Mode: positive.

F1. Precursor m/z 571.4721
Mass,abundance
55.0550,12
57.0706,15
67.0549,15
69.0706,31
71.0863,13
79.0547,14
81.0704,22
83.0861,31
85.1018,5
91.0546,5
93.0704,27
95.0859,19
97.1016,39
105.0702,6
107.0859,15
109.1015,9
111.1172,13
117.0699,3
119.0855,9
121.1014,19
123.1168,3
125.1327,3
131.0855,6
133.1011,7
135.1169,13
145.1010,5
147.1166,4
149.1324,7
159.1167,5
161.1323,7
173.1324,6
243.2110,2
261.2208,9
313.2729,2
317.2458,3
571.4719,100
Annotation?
Ion formula C37H63O4+; adduct and structure open. Class: Glycerolipids. (p = 0.99). tR 6.8 min.
Annotated peaks: m/z 55.0550 C4H7+ | m/z 57.0706 C4H9+ | m/z 67.0549 C5H7+ | m/z 69.0706 C5H9+ | m/z 71.0863 C5H11+ | m/z 79.0547 C6H7+ | m/z 81.0704 C6H9+ | m/z 83.0861 C6H11+ | m/z 85.1018 C6H13+ | m/z 91.0546 C7H7+ | m/z 93.0704 C7H9+ | m/z 95.0859 C7H11+ | m/z 97.1016 C7H13+ | m/z 105.0702 C8H9+ | m/z 107.0859 C8H11+ | m/z 109.1015 C8H13+ | m/z 111.1172 C8H15+ | m/z 117.0699 C9H9+ | m/z 119.0855 C9H11+ | m/z 121.1014 C9H13+ | m/z 123.1168 C9H15+ | m/z 125.1327 C9H17+ | m/z 131.0855 C10H11+ | m/z 133.1011 C10H13+ | m/z 135.1169 C10H15+ | m/z 145.1010 C11H13+ | m/z 147.1166 C11H15+ | m/z 149.1324 C11H17+ | m/z 159.1167 C12H15+ | m/z 161.1323 C12H17+ | m/z 173.1324 C13H17+ | m/z 243.2110 C18H27+ | m/z 261.2208 C18H29O+ | m/z 313.2729 C19H37O3+ | m/z 571.4719 precursor

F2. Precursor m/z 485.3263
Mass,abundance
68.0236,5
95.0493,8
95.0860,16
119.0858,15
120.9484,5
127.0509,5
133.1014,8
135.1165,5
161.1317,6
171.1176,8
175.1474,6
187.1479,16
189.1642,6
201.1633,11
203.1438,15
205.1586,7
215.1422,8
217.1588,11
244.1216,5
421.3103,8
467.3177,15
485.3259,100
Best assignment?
Ion formula C30H45O5+; adduct and structure open. (p = 0.99). tR 6.8 min.
Annotated peaks: m/z 95.0493 C6H7O+ | m/z 95.0860 C7H11+ | m/z 119.0858 C9H11+ | m/z 133.1014 C10H13+ | m/z 135.1165 C10H15+ | m/z 161.1317 C12H17+ | m/z 171.1176 C13H15+ | m/z 175.1474 C13H19+ | m/z 187.1479 C14H19+ | m/z 189.1642 C14H21+ | m/z 201.1633 C15H21+ | m/z 203.1438 C14H19O+ | m/z 205.1586 C14H21O+ | m/z 215.1422 C15H19O+ | m/z 217.1588 C15H21O+ | m/z 421.3103 C29H41O2+ (loss of CH2O2 + H2O) | m/z 467.3177 C30H43O4+ (loss of H2O) | m/z 485.3259 precursor

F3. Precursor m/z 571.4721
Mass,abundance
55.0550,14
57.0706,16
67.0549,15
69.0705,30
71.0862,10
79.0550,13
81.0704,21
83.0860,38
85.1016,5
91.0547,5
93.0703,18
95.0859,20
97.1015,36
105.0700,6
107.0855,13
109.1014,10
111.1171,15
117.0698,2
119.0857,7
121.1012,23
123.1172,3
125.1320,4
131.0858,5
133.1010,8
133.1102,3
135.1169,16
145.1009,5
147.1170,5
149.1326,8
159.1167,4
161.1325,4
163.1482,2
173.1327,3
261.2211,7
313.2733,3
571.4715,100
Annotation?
Ion formula C37H63O4+; adduct and structure open. (p = 0.99). tR 6.8 min.
Annotated peaks: m/z 55.0550 C4H7+ | m/z 57.0706 C4H9+ | m/z 67.0549 C5H7+ | m/z 69.0705 C5H9+ | m/z 71.0862 C5H11+ | m/z 79.0550 C6H7+ | m/z 81.0704 C6H9+ | m/z 83.0860 C6H11+ | m/z 85.1016 C6H13+ | m/z 91.0547 C7H7+ | m/z 93.0703 C7H9+ | m/z 95.0859 C7H11+ | m/z 97.1015 C7H13+ | m/z 105.0700 C8H9+ | m/z 107.0855 C8H11+ | m/z 109.1014 C8H13+ | m/z 111.1171 C8H15+ | m/z 117.0698 C9H9+ | m/z 119.0857 C9H11+ | m/z 121.1012 C9H13+ | m/z 123.1172 C9H15+ | m/z 125.1320 C9H17+ | m/z 131.0858 C10H11+ | m/z 133.1010 C10H13+ | m/z 135.1169 C10H15+ | m/z 145.1009 C11H13+ | m/z 147.1170 C11H15+ | m/z 149.1326 C11H17+ | m/z 159.1167 C12H15+ | m/z 161.1325 C12H17+ | m/z 163.1482 C12H19+ | m/z 173.1327 C13H17+ | m/z 261.2211 C18H29O+ | m/z 313.2733 C19H37O3+ | m/z 571.4715 precursor

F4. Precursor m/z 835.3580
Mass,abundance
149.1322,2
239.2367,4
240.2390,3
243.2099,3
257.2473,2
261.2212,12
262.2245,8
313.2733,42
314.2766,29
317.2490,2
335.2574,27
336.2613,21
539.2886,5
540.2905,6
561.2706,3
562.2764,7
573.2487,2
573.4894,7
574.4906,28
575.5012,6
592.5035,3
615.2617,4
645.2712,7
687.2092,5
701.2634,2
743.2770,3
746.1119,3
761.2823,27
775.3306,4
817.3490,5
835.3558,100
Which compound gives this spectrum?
Unknown. tR 6.8 min.

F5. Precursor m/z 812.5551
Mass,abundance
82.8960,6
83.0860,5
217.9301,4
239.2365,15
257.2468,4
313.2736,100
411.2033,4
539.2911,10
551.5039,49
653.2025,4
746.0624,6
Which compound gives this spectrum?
Head-group and chain ions give sulfoquinovosyldiacylglycerol: SQDG 16:0_16:0, C41H78O12S, [M+NH4]+. tR 6.8 min.
Annotated peaks: m/z 83.0860 C6H11+ | m/z 239.2365 C16H31O+ | m/z 257.2468 C16H33O2+ | m/z 313.2736 C19H37O3+ | m/z 539.2911 C25H47O10S+ | m/z 551.5039 C35H67O4+

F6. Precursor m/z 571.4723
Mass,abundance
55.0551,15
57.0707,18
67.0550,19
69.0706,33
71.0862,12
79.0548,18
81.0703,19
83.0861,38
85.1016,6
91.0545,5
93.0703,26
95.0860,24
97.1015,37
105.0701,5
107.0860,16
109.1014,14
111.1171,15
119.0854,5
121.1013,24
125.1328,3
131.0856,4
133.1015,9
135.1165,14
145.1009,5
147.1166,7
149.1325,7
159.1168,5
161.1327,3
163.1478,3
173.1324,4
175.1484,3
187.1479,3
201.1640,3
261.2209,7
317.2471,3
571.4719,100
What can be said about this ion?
Ion formula C37H63O4+; adduct and structure open. Class: Glycerolipids. (p = 0.99). tR 6.8 min.
Annotated peaks: m/z 55.0551 C4H7+ | m/z 57.0707 C4H9+ | m/z 67.0550 C5H7+ | m/z 69.0706 C5H9+ | m/z 71.0862 C5H11+ | m/z 79.0548 C6H7+ | m/z 81.0703 C6H9+ | m/z 83.0861 C6H11+ | m/z 85.1016 C6H13+ | m/z 91.0545 C7H7+ | m/z 93.0703 C7H9+ | m/z 95.0860 C7H11+ | m/z 97.1015 C7H13+ | m/z 105.0701 C8H9+ | m/z 107.0860 C8H11+ | m/z 109.1014 C8H13+ | m/z 111.1171 C8H15+ | m/z 119.0854 C9H11+ | m/z 121.1013 C9H13+ | m/z 125.1328 C9H17+ | m/z 131.0856 C10H11+ | m/z 133.1015 C10H13+ | m/z 135.1165 C10H15+ | m/z 145.1009 C11H13+ | m/z 147.1166 C11H15+ | m/z 149.1325 C11H17+ | m/z 159.1168 C12H15+ | m/z 161.1327 C12H17+ | m/z 163.1478 C12H19+ | m/z 173.1324 C13H17+ | m/z 175.1484 C13H19+ | m/z 187.1479 C14H19+ | m/z 201.1640 C15H21+ | m/z 261.2209 C18H29O+ | m/z 317.2471 C21H33O2+ | m/z 571.4719 precursor

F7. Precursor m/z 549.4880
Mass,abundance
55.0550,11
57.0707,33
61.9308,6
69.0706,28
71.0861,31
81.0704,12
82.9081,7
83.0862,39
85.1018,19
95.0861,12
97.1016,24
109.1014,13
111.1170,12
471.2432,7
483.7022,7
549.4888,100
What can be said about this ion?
Ion formula C35H65O4+; adduct and structure open. (p = 0.97). tR 6.8 min.
Annotated peaks: m/z 55.0550 C4H7+ | m/z 57.0707 C4H9+ | m/z 69.0706 C5H9+ | m/z 71.0861 C5H11+ | m/z 81.0704 C6H9+ | m/z 83.0862 C6H11+ | m/z 85.1018 C6H13+ | m/z 95.0861 C7H11+ | m/z 97.1016 C7H13+ | m/z 109.1014 C8H13+ | m/z 111.1170 C8H15+ | m/z 549.4888 precursor

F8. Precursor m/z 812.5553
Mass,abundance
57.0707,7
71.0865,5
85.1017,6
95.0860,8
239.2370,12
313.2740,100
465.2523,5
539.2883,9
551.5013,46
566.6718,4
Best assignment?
Lipid: SQDG 16:0_16:0 (C41H78O12S, [M+NH4]+). tR 6.8 min.
Annotated peaks: m/z 57.0707 C4H9+ | m/z 71.0865 C5H11+ | m/z 85.1017 C6H13+ | m/z 95.0860 C7H11+ | m/z 239.2370 C16H31O+ | m/z 313.2740 C19H37O3+ | m/z 465.2523 C22H41O8S+ | m/z 539.2883 C25H47O10S+ | m/z 551.5013 C35H67O4+

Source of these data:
Organism: Platycodon grandiflorus
Acquired on: Orbitrap Fusion
This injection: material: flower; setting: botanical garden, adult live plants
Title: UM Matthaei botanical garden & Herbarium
Tags: Plant peptides
MassIVE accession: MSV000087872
